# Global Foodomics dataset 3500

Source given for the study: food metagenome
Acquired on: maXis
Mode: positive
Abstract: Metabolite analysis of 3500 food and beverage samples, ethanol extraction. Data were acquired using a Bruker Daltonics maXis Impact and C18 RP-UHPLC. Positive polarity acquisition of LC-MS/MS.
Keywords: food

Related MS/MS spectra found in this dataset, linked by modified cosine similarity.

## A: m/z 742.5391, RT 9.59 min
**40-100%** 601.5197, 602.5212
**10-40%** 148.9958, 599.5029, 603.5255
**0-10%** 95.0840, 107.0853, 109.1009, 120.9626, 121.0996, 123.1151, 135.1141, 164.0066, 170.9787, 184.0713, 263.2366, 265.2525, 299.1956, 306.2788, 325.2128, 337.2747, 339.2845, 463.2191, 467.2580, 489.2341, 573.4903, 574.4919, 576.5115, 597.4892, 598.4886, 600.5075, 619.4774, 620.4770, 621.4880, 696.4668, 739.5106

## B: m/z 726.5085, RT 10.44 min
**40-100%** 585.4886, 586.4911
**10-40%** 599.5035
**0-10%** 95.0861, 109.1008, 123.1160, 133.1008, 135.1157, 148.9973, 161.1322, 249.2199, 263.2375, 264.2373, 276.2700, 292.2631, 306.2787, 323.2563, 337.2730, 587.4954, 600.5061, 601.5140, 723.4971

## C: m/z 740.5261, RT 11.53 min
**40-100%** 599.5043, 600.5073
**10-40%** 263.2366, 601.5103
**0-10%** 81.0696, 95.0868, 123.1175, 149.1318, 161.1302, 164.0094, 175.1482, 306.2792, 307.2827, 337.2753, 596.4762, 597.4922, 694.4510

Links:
C vs B: delta m/z 14.0176, +CH2
A vs C: delta m/z 2.0129, +H2

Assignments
C: phosphatidylethanolamine; PE 36:4; C41H74NO8P; [M+H]+.
B: [M+H]+ of PE 35:4, C40H72NO8P (rule-based lipid annotation). Only the total of carbons and double bonds is known.
A: Peaks explained: 619.4774 C38H68O4P+, 602.5212 C35H73NO4P+, 573.4903 C34H70O4P+. Lipid: PE 36:3 (C41H76NO8P, [M+H]+).
